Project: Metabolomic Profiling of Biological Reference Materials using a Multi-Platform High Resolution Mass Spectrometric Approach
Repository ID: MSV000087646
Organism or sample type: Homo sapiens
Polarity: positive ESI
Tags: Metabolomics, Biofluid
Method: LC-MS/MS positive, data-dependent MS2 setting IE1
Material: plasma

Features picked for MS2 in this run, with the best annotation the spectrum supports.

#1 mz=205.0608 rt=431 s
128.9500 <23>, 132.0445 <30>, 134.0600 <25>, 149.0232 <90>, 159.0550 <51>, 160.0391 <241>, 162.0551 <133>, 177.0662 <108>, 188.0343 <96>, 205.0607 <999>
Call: Likely formula C10H8N2O3 ([M+H]+, ion C10H9N2O3+).
Fragment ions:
- 132.0445 C8H6NO+ (loss of C2H3NO2)
- 134.0600 C8H8NO+ (loss of C2HNO2)
- 149.0232 C8H5O3+ (loss of C2H4N2)
- 159.0550 C9H7N2O+ (loss of CH2O2)
- 160.0391 C9H6NO2+ (loss of CH3NO)
- 162.0551 C9H8NO2+ (loss of HNCO)
- 177.0662 C9H9N2O2+ (loss of CO)
- 188.0343 C10H6NO3+ (loss of NH3)
- 205.0607 C10H9N2O3+ precursor

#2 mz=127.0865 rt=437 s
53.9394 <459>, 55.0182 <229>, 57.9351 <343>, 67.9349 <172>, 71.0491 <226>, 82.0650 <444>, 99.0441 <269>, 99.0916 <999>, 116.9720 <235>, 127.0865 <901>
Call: Ion formula C6H11N2O+; adduct and structure open.
Fragment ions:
- 55.0182 C3H3O+ (loss of C3H8N2)
- 71.0491 C4H7O+ (loss of C2H4N2)
- 82.0650 C5H8N+ (loss of CH3NO)
- 99.0916 C5H11N2+ (loss of CO)
- 127.0865 C6H11N2O+ precursor

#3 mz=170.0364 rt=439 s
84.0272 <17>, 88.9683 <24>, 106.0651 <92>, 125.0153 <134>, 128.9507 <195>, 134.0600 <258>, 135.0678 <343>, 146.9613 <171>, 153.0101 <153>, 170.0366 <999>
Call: Ion formula C8H9ClNO+; adduct and structure open. Possibly formed in the source.
Fragment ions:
- 106.0651 C7H8N+ (loss of CHClO)
- 125.0153 C7H6Cl+ (loss of CH3NO)
- 134.0600 C8H8NO+ (loss of HCl)
- 135.0678 C8H9NO+•
- 153.0101 C8H6ClO+ (loss of NH3)
- 170.0366 C8H9ClNO+ precursor

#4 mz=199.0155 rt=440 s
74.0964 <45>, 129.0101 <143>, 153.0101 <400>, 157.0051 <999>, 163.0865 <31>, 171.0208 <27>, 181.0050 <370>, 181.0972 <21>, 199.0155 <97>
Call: Ion formula C9H8ClO3+; adduct and structure open.
Fragment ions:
- 129.0101 C6H6ClO+ (loss of C3H2O2)
- 153.0101 C8H6ClO+ (loss of CH2O2)
- 157.0051 C7H6ClO2+ (loss of C2H2O)
- 181.0050 C9H6ClO2+ (loss of H2O)
- 199.0155 C9H8ClO3+ precursor

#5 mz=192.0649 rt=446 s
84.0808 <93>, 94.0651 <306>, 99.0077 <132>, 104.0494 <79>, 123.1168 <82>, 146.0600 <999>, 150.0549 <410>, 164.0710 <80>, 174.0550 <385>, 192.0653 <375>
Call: Ion formula C10H10NO3+; adduct and structure open.
Fragment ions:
- 94.0651 C6H8N+ (loss of C4H2O3)
- 99.0077 C4H3O3+ (loss of C6H7N)
- 104.0494 C7H6N+ (loss of C3H4O3)
- 146.0600 C9H8NO+ (loss of CH2O2)
- 150.0549 C8H8NO2+ (loss of C2H2O)
- 164.0710 C9H10NO2+ (loss of CO)
- 174.0550 C10H8NO2+ (loss of H2O)
- 192.0653 C10H10NO3+ precursor

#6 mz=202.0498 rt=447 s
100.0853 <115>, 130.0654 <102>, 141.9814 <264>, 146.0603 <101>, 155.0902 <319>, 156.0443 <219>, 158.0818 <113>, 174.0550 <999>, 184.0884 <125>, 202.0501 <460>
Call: Ion formula C11H8NO3+; adduct and structure open. Possibly formed in the source.
Fragment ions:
- 130.0654 C9H8N+ (loss of C2O3)
- 146.0603 C9H8NO+ (loss of C2O2)
- 156.0443 C10H6NO+ (loss of CH2O2)
- 174.0550 C10H8NO2+ (loss of CO)
- 202.0501 C11H8NO3+ precursor

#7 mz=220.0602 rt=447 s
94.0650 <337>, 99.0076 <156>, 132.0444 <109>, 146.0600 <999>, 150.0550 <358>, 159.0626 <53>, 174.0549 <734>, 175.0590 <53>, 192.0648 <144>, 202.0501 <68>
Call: Ion formula C11H10NO4+; adduct and structure open.
Fragment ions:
- 99.0076 C4H3O3+ (loss of C7H7NO)
- 132.0444 C8H6NO+ (loss of C3H4O3)
- 146.0600 C9H8NO+ (loss of C2H2O3)
- 150.0550 C8H8NO2+ (loss of C3H2O2)
- 174.0549 C10H8NO2+ (loss of CH2O2)
- 192.0648 C10H10NO3+ (loss of CO)
- 202.0501 C11H8NO3+ (loss of H2O)

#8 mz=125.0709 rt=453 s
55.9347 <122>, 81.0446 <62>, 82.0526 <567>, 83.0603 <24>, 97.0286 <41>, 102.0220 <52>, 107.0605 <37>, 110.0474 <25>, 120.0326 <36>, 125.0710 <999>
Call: Ion formula C6H9N2O+; adduct and structure open.
Fragment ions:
- 81.0446 C4H5N2+ (loss of C2H4O)
- 83.0603 C4H7N2+ (loss of C2H2O)
- 107.0605 C6H7N2+ (loss of H2O)
- 125.0710 C6H9N2O+ precursor

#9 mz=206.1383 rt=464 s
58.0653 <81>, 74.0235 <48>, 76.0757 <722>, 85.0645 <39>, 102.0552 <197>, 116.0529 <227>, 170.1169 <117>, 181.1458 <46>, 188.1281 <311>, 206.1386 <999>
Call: C9H19NO4, seen as [M+H]+. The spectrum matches Dexpanthenol, CC(C)(CO)C(O)C(=O)NCCCO (MSI level 2).
Fragment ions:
- 58.0653 C3H8N+ (loss of C6H12O4)
- 74.0235 C2H4NO2+ (loss of C7H16O2)
- 76.0757 C3H10NO+ (loss of C6H10O3)
- 85.0645 C5H9O+ (loss of C4H11NO3)
- 102.0552 C4H8NO2+ (piece *C(=O)NCCCO)
- 170.1169 C9H16NO2+ (loss of 2 H2O)
- 188.1281 C9H18NO3+ (loss of H2O)
- 206.1386 C9H20NO4+ precursor

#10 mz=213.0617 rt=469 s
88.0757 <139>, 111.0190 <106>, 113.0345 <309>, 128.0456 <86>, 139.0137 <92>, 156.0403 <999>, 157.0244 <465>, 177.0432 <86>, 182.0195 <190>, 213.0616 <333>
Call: Likely formula C7H8N4O4 ([M+H]+, ion C7H9N4O4+).
Fragment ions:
- 111.0190 C4H3N2O2+ (loss of C3H6N2O2)
- 113.0345 C4H5N2O2+ (loss of C3H4N2O2)
- 128.0456 C4H6N3O2+ (loss of C3H3NO2)
- 139.0137 C5H3N2O3+ (loss of C2H6N2O)
- 156.0403 C5H6N3O3+ (loss of C2H3NO)
- 157.0244 C5H5N2O4+ (loss of C2H4N2)
- 182.0195 C6H4N3O4+ (loss of CH5N)
- 213.0616 C7H9N4O4+ precursor

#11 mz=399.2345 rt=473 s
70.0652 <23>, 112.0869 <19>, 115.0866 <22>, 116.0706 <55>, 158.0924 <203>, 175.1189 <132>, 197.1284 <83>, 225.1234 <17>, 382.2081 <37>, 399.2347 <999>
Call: Likely formula C17H30N6O5 ([M+H]+, ion C17H31N6O5+).
Fragment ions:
- 70.0652 C4H8N+
- 112.0869 C5H10N3+
- 115.0866 C5H11N2O+
- 116.0706 C5H10NO2+
- 158.0924 C6H12N3O2+
- 175.1189 C6H15N4O2+
- 197.1284 C10H17N2O2+
- 225.1234 C11H17N2O3+ (loss of C6H14N4O2)
- 382.2081 C17H28N5O5+ (loss of NH3)
- 399.2347 C17H31N6O5+ precursor
Ranked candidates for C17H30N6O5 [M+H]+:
- CC(C)CC(NC(=O)C1CCC(=O)N1)C(=O)NC(CCCN=C(N)N)C(=O)O: 45%
- Pyroglutamylisoleucylarginine, CCC(C)C(NC(=O)C1CCC(=O)N1)C(=O)NC(CCCN=C(N)N)C(=O)O: 12%
- something else: 43%

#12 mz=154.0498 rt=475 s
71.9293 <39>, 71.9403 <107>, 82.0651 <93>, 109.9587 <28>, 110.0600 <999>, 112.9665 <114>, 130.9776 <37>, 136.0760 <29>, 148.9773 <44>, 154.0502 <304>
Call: Ion formula C7H8NO3+; adduct and structure open.
Fragment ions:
- 82.0651 C5H8N+ (loss of C2O3)
- 110.0600 C6H8NO+ (loss of CO2)
- 154.0502 C7H8NO3+ precursor

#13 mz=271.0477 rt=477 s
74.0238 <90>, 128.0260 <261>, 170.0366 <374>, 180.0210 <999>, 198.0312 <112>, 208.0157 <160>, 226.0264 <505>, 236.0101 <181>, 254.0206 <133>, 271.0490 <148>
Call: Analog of Formylkynurenine (NC(CC(=O)c1ccccc1NC=O)C(=O)O); mass difference +33.9610, +Cl -H. Formula C11H11ClN2O4, [M+H]+. Probably a chlorinated form; the site is not known. Treat the relationship as a lead only.
Fragment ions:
- 74.0238 C2H4NO2+ (loss of C9H8ClNO2)
- 128.0260 C6H7ClN+ (loss of C5H5NO4)
- 170.0366 C8H9ClNO+ (loss of C3H3NO3)
- 180.0210 C9H7ClNO+ (loss of C2H5NO3)
- 198.0312 C9H9ClNO2+ (loss of C2H3NO2)
- 208.0157 C10H7ClNO2+ (loss of CH5NO2)
- 226.0264 C10H9ClNO3+ (loss of CH3NO)
- 236.0101 C11H7ClNO3+ (loss of H2O + NH3)
- 254.0206 C11H9ClNO4+ (loss of NH3)
- 271.0490 C11H12ClN2O4+ precursor

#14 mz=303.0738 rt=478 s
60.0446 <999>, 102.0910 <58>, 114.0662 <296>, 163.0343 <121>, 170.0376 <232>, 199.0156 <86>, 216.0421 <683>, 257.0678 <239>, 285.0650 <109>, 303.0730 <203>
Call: Likely formula C12H15ClN2O5 ([M+H]+, ion C12H16ClN2O5+).
Fragment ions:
- 60.0446 C2H6NO+
- 102.0910 C5H12NO+
- 163.0343 C4H7N2O5+ (loss of C8H9Cl)
- 170.0376 C8H9ClNO+ (loss of C4H7NO4)
- 199.0156 C9H8ClO3+ (loss of C3H8N2O2)
- 216.0421 C9H11ClNO3+ (loss of C3H5NO2)
- 257.0678 C11H14ClN2O3+ (loss of CH2O2)
- 303.0730 C12H16ClN2O5+ precursor
Ranked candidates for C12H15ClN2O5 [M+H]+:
- NC(CO)C(=O)NC(Cc1ccc(O)c(Cl)c1)C(=O)O (in silico): 19%
- something else: 81%

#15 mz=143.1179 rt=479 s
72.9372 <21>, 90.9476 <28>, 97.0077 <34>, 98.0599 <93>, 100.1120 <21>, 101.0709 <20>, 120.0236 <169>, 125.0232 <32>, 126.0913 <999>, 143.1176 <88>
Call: Ion formula C7H15N2O+; adduct and structure open.
Fragment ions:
- 98.0599 C5H8NO+ (loss of C2H7N)
- 126.0913 C7H12NO+ (loss of NH3)
- 143.1176 C7H15N2O+ precursor
Ranked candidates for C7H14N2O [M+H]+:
- N-(3-aminopropyl)-2-methylprop-2-enamide, C=C(C)C(=O)NCCCN: 8%
- N-(3-aminopropyl)cyclopropanecarboxamide, NCCCNC(=O)C1CC1: 6%
- something else: 86%

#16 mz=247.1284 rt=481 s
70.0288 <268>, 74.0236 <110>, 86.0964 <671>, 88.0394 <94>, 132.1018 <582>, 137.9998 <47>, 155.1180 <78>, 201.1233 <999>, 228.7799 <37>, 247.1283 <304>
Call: Likely formula C10H18N2O5 ([M+H]+, ion C10H19N2O5+).
Fragment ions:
- 70.0288 C3H4NO+ (loss of C7H15NO4)
- 74.0236 C2H4NO2+ (loss of C8H15NO3)
- 86.0964 C5H12N+ (loss of C5H7NO5)
- 88.0394 C3H6NO2+ (loss of C7H13NO3)
- 132.1018 C6H14NO2+ (loss of C4H5NO3)
- 155.1180 C8H15N2O+ (loss of C2H4O4)
- 201.1233 C9H17N2O3+ (loss of CH2O2)
- 247.1283 C10H19N2O5+ precursor
Ranked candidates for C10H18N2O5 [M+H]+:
- beta-Aspartylleucine, CC(C)CC(NC(=O)CC(N)C(=O)O)C(=O)O: 43%
- Asp-Ile, CCC(C)C(NC(=O)C(N)CC(=O)O)C(=O)O: 3%
- something else: 54%

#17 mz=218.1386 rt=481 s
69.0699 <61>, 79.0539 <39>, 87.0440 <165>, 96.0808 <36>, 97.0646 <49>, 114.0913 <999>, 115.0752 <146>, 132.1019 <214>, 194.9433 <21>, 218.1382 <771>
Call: Ion formula C10H20NO4+; adduct and structure open.
Fragment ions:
- 69.0699 C5H9+ (loss of C5H11NO4)
- 87.0440 C4H7O2+ (loss of C6H13NO2)
- 97.0646 C6H9O+ (loss of C4H11NO3)
- 114.0913 C6H12NO+ (loss of C4H8O3)
- 115.0752 C6H11O2+ (loss of C4H9NO2)
- 132.1019 C6H14NO2+ (loss of C4H6O2)
- 218.1382 C10H20NO4+ precursor

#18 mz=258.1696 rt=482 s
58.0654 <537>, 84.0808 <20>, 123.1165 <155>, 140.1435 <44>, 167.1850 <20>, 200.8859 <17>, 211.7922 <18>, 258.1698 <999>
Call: Likely formula C13H23NO4 ([M+H]+, ion C13H24NO4+).
Fragment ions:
- 58.0654 C3H8N+
- 123.1165 C9H15+ (loss of C4H9NO4)
- 140.1435 C9H18N+ (loss of C4H6O4)
- 258.1698 C13H24NO4+ precursor
Ranked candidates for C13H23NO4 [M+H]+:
- 4-oxo-4-(2,2,6,6-tetramethylpiperidin-4-yl)oxybutanoic acid, CC1(C)CC(OC(=O)CCC(=O)O)CC(C)(C)N1: 39%
- COC(=O)CC(=O)OC1CC(C)(C)NC(C)(C)C1: 7%
- something else: 54%

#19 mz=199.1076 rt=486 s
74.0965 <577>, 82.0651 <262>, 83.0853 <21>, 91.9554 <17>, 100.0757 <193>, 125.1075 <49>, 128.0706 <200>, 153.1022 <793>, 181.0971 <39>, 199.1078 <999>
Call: Ion formula C9H15N2O3+; adduct and structure open. Likely class: Carboxylic acids and derivatives.
Fragment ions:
- 74.0965 C4H12N+ (loss of C5H3NO3)
- 82.0651 C5H8N+ (loss of C4H7NO3)
- 100.0757 C5H10NO+ (loss of C4H5NO2)
- 125.1075 C7H13N2+ (loss of C2H2O3)
- 128.0706 C6H10NO2+ (loss of C3H5NO)
- 153.1022 C8H13N2O+ (loss of CH2O2)
- 181.0971 C9H13N2O2+ (loss of H2O)
- 199.1078 C9H15N2O3+ precursor

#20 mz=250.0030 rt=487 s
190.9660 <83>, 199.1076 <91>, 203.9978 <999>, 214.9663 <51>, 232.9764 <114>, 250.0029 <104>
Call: Likely formula C9H9Cl2NO3 ([M+H]+, ion C9H10Cl2NO3+).
Fragment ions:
- 190.9660 C7H5Cl2O2+ (loss of C2H5NO)
- 203.9978 C8H8Cl2NO+ (loss of CH2O2)
- 214.9663 C9H5Cl2O2+ (loss of H2O + NH3)
- 232.9764 C9H7Cl2O3+ (loss of NH3)
- 250.0029 C9H10Cl2NO3+ precursor
Ranked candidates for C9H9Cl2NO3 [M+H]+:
- NC(Cc1cc(Cl)c(O)c(Cl)c1)C(=O)O: 60%
- 2-amino-3-(2,6-dichloro-4-hydroxyphenyl)propanoic acid, NC(Cc1c(Cl)cc(O)cc1Cl)C(=O)O: 5%
- something else: 35%

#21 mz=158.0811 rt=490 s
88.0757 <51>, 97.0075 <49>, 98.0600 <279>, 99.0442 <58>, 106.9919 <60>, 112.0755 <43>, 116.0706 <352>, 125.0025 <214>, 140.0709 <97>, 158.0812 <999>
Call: Ion formula C7H12NO3+; adduct and structure open.
Fragment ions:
- 88.0757 C4H10NO+ (loss of C3H2O2)
- 98.0600 C5H8NO+ (loss of C2H4O2)
- 99.0442 C5H7O2+ (loss of C2H5NO)
- 112.0755 C6H10NO+ (loss of CH2O2)
- 116.0706 C5H10NO2+ (loss of C2H2O)
- 140.0709 C7H10NO2+ (loss of H2O)
- 158.0812 C7H12NO3+ precursor

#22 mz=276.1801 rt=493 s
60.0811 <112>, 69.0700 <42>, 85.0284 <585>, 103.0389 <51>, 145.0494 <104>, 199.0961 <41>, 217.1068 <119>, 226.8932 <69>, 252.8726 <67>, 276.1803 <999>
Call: CAR 6:0;O, C13H25NO5, [M+H]+; acylcarnitine by its class-specific fragments.
Fragment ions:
- 60.0811 C3H10N+
- 69.0700 C5H9+
- 85.0284 C4H5O2+ (loss of C9H21NO3)
- 103.0389 C4H7O3+ (loss of C9H19NO2)
- 145.0494 C6H9O4+ (loss of C7H17NO)
- 199.0961 C10H15O4+ (loss of C3H11NO)
- 217.1068 C10H17O5+ (loss of C3H9N)
- 276.1803 C13H26NO5+ precursor

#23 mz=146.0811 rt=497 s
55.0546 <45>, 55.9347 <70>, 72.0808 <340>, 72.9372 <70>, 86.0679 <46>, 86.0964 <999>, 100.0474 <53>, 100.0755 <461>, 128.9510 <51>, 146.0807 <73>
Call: Likely formula C6H11NO3 ([M+H]+, ion C6H12NO3+).
Fragment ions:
- 55.0546 C4H7+ (loss of C2H5NO3)
- 72.0808 C4H10N+ (loss of C2H2O3)
- 100.0755 C5H10NO+ (loss of CH2O2)
- 146.0807 C6H12NO3+ precursor
Ranked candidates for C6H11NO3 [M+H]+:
- 3-amino-4-methyl-2-oxopentanoic acid, CC(C)C(N)C(=O)C(=O)O: 9%
- 2-formamido-3-methylbutanoic acid, CC(C)C(NC=O)C(=O)O: 8%
- something else: 83%

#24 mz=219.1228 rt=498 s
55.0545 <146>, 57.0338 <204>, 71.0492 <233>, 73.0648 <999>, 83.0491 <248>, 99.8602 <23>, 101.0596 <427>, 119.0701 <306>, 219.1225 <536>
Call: Ion formula C10H19O5+; adduct and structure open.
Fragment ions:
- 55.0545 C4H7+ (loss of C6H12O5)
- 57.0338 C3H5O+ (loss of C7H14O4)
- 71.0492 C4H7O+ (loss of C6H12O4)
- 73.0648 C4H9O+ (loss of C6H10O4)
- 83.0491 C5H7O+ (loss of C5H12O4)
- 101.0596 C5H9O2+ (loss of C5H10O3)
- 119.0701 C5H11O3+ (loss of C5H8O2)
- 219.1225 C10H19O5+ precursor

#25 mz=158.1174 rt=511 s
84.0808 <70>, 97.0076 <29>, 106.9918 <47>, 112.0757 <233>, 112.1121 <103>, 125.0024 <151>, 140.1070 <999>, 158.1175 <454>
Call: Likely formula C8H15NO2 ([M+H]+, ion C8H16NO2+).
Fragment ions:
- 84.0808 C5H10N+ (loss of C3H6O2)
- 112.0757 C6H10NO+ (loss of C2H6O)
- 112.1121 C7H14N+ (loss of CH2O2)
- 140.1070 C8H14NO+ (loss of H2O)
- 158.1175 C8H16NO2+ precursor
Ranked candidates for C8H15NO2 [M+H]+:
- 1-(3-hydroxypropyl)piperidin-2-one, O=C1CCCCN1CCCO: 17%
- something else: 83%

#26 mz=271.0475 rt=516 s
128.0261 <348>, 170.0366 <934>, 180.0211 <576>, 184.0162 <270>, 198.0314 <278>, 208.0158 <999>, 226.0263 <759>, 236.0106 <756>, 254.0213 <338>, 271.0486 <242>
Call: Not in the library, but it fragments like Formylkynurenine (NC(CC(=O)c1ccccc1NC=O)C(=O)O) offset by +33.9610 = +Cl -H. That gives C11H11ClN2O4 ([M+H]+). Likely change: a chlorinated form. Treat the relationship as a lead only.
Fragment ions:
- 128.0261 C6H7ClN+ (loss of C5H5NO4)
- 170.0366 C8H9ClNO+ (loss of C3H3NO3)
- 180.0211 C9H7ClNO+ (loss of C2H5NO3)
- 184.0162 C8H7ClNO2+ (loss of C3H5NO2)
- 198.0314 C9H9ClNO2+ (loss of C2H3NO2)
- 208.0158 C10H7ClNO2+ (loss of CH5NO2)
- 226.0263 C10H9ClNO3+ (loss of CH3NO)
- 236.0106 C11H7ClNO3+ (loss of H2O + NH3)
- 254.0213 C11H9ClNO4+ (loss of NH3)
- 271.0486 C11H12ClN2O4+ precursor

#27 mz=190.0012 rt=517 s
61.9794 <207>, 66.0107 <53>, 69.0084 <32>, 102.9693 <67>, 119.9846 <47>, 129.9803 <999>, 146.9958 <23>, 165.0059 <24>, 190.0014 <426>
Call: Likely formula C5H4ClN3O3 ([M+H]+, ion C5H5ClN3O3+).
Fragment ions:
- 61.9794 CHClN+ (loss of C4H4N2O3)
- 102.9693 C2ClN2O+ (loss of C3H5NO2)
- 119.9846 C3H3ClNO2+ (loss of C2H2N2O)
- 129.9803 C3HClN3O+ (loss of C2H4O2)
- 190.0014 C5H5ClN3O3+ precursor

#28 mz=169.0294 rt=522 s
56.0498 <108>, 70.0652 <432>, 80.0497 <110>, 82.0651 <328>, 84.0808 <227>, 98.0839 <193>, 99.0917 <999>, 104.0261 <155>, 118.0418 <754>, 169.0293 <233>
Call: Ion formula C5H11Cl2N2+; adduct and structure open. Possibly formed in the source.
Fragment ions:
- 56.0498 C3H6N+ (loss of C2H5Cl2N)
- 70.0652 C4H8N+ (loss of CH3Cl2N)
- 82.0651 C5H8N+ (loss of H3Cl2N)
- 84.0808 C5H10N+ (loss of HCl2N)
- 99.0917 C5H11N2+ (loss of Cl2)
- 104.0261 C4H7ClN+ (loss of CH4ClN)
- 118.0418 C5H9ClN+ (loss of H2ClN)
- 169.0293 C5H11Cl2N2+ precursor

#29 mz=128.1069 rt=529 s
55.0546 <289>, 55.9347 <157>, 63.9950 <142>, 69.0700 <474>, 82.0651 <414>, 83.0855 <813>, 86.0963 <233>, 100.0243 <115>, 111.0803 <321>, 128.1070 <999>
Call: Ion formula C7H14NO+; adduct and structure open.
Fragment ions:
- 55.0546 C4H7+ (loss of C3H7NO)
- 69.0700 C5H9+ (loss of C2H5NO)
- 82.0651 C5H8N+ (loss of C2H6O)
- 83.0855 C6H11+ (loss of CH3NO)
- 86.0963 C5H12N+ (loss of C2H2O)
- 111.0803 C7H11O+ (loss of NH3)
- 128.1070 C7H14NO+ precursor

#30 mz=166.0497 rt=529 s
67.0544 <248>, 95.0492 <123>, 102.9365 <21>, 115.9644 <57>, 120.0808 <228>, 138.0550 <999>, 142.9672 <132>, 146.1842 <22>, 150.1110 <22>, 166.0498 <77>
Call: Ion formula C8H8NO3+; adduct and structure open.
Fragment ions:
- 67.0544 C5H7+ (loss of C3HNO3)
- 95.0492 C6H7O+ (loss of C2HNO2)
- 138.0550 C7H8NO2+ (loss of CO)
- 166.0498 C8H8NO3+ precursor

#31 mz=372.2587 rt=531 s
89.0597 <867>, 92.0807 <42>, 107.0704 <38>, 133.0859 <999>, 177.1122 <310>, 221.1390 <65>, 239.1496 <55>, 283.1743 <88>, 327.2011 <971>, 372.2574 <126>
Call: Likely formula C16H34O8 ([M+NH4]+, ion C16H38NO8+).
Fragment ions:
- 89.0597 C4H9O2+
- 133.0859 C6H13O3+
- 177.1122 C8H17O4+ (loss of C8H21NO4)
- 239.1496 C10H23O6+ (loss of C6H15NO2)
- 283.1743 C12H27O7+ (loss of C4H11NO)
- 327.2011 C14H31O8+ (loss of C2H7N)
- 372.2574 C16H38NO8+ precursor
Ranked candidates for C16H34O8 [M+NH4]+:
- CCOCCOCCOCCOCCOCCOCCOCCO: 20%
- something else: 80%

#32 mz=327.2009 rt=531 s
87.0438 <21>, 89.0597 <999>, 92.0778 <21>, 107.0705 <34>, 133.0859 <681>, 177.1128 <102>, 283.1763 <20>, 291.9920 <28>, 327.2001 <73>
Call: heptaethylene glycol, OCCOCCOCCOCCOCCOCCOCCO; C14H30O8, [M+H]+. No standard was run. Likely class: Organooxygen compounds.
Fragment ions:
- 89.0597 C4H9O2+ (piece *CCOCCO)
- 133.0859 C6H13O3+ (piece *CCOCCOCCO)
- 177.1128 C8H17O4+ (piece *CCOCCOCCOCCO)
- 327.2001 C14H31O8+ precursor
Ranked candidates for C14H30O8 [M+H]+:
- heptaethylene glycol, OCCOCCOCCOCCOCCOCCOCCO: 98%
- something else: 2%

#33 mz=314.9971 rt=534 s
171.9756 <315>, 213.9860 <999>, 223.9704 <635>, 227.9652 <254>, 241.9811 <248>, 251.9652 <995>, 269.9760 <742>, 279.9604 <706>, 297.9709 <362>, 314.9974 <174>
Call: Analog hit: Formylkynurenine | NC(CC(=O)c1ccccc1NC=O)C(=O)O | [M+H]+ | delta +77.9105 | +Br -H. Ion C11H12BrN2O4+, neutral C11H11BrN2O4. Likely change: a brominated form.
Fragment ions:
- 171.9756 C6H7BrN+ (loss of C5H5NO4)
- 213.9860 C8H9BrNO+ (loss of C3H3NO3)
- 223.9704 C9H7BrNO+ (loss of C2H5NO3)
- 227.9652 C8H7BrNO2+ (loss of C3H5NO2)
- 241.9811 C9H9BrNO2+ (loss of C2H3NO2)
- 251.9652 C10H7BrNO2+ (loss of CH5NO2)
- 269.9760 C10H9BrNO3+ (loss of CH3NO)
- 279.9604 C11H7BrNO3+ (loss of H2O + NH3)
- 297.9709 C11H9BrNO4+ (loss of NH3)
- 314.9974 C11H12BrN2O4+ precursor

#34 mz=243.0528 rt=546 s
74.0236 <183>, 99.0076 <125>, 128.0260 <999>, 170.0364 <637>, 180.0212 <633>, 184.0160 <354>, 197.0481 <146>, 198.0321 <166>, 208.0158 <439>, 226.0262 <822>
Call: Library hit: 4-Chlorokynurenine; C10H11ClN2O3; [M+H]+; Nc1cc(Cl)ccc1C(=O)CC(N)C(=O)O.
Fragment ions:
- 74.0236 C2H4NO2+ (loss of C8H8ClNO)
- 128.0260 C6H7ClN+ (piece *c1ccc(Cl)cc1N)
- 170.0364 C8H9ClNO+ (piece *CC(=O)c1ccc(Cl)cc1N)
- 180.0212 C9H7ClNO+ (loss of CH5NO2)
- 184.0160 C8H7ClNO2+ (loss of C2H5NO)
- 197.0481 C9H10ClN2O+ (loss of CH2O2)
- 208.0158 C10H7ClNO2+ (loss of H2O + NH3)
- 226.0262 C10H9ClNO3+ (loss of NH3)

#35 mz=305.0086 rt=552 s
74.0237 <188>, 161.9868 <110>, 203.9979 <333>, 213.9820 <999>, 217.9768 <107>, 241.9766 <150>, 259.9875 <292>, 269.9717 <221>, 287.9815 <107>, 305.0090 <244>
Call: Likely formula C11H10Cl2N2O4 ([M+H]+, ion C11H11Cl2N2O4+).
Fragment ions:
- 74.0237 C2H4NO2+
- 161.9868 C6H6Cl2N+ (loss of C5H5NO4)
- 203.9979 C8H8Cl2NO+ (loss of C3H3NO3)
- 213.9820 C9H6Cl2NO+ (loss of C2H5NO3)
- 217.9768 C8H6Cl2NO2+ (loss of C3H5NO2)
- 241.9766 C10H6Cl2NO2+ (loss of CH5NO2)
- 259.9875 C10H8Cl2NO3+ (loss of CH3NO)
- 269.9717 C11H6Cl2NO3+ (loss of H2O + NH3)
- 287.9815 C11H8Cl2NO4+ (loss of NH3)
- 305.0090 C11H11Cl2N2O4+ precursor

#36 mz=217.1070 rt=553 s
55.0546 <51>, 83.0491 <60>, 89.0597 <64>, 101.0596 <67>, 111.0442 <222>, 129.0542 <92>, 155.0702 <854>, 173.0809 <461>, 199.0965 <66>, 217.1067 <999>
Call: Ion formula C10H17O5+; adduct and structure open.
Fragment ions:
- 55.0546 C4H7+ (loss of C6H10O5)
- 83.0491 C5H7O+ (loss of C5H10O4)
- 89.0597 C4H9O2+ (loss of C6H8O3)
- 101.0596 C5H9O2+ (loss of C5H8O3)
- 111.0442 C6H7O2+ (loss of C4H10O3)
- 129.0542 C6H9O3+ (loss of C4H8O2)
- 155.0702 C8H11O3+ (loss of C2H6O2)
- 173.0809 C8H13O4+ (loss of C2H4O)
- 199.0965 C10H15O4+ (loss of H2O)
- 217.1067 C10H17O5+ precursor

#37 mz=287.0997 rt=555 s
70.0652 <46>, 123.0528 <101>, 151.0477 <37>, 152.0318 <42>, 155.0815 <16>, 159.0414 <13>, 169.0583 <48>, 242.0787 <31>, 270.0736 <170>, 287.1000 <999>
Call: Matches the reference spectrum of Phenylacetylglutamine. Formula C13H16N2O4, ion [M+Na]+, structure N=C(O)CCC(N=C(O)Cc1ccccc1)C(=O)O.
Fragment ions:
- 123.0528 C4H8N2NaO+ (loss of C9H8O3)
- 151.0477 C5H8N2NaO2+ (loss of C8H8O2)
- 152.0318 C5H7NNaO3+ (loss of C8H9NO)
- 169.0583 C5H10N2NaO3+ (loss of C8H6O)
- 270.0736 C13H13NNaO4+ (loss of NH3)
- 287.1000 C13H16N2NaO4+ precursor

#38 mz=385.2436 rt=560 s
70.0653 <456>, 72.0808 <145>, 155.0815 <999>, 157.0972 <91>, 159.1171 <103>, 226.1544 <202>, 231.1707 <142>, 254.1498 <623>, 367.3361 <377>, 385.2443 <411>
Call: Likely formula C18H32N4O5 ([M+H]+, ion C18H33N4O5+).
Fragment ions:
- 70.0653 C4H8N+
- 72.0808 C4H10N+
- 155.0815 C7H11N2O2+
- 157.0972 C7H13N2O2+
- 159.1171 C12H15+
- 226.1544 C11H20N3O2+ (loss of C7H13NO3)
- 231.1707 C11H23N2O3+ (loss of C7H10N2O2)
- 254.1498 C12H20N3O3+ (loss of C6H13NO2)
- 385.2443 C18H33N4O5+ precursor
Ranked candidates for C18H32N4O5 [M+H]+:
- CC(C)CC(NC(=O)C(NC(=O)CNC(=O)C1CCCN1)C(C)C)C(=O)O (in silico): 10%
- CCC(C)C(NC(=O)C(NC(=O)CNC(=O)C1CCCN1)C(C)C)C(=O)O (in silico): 7%
- something else: 83%
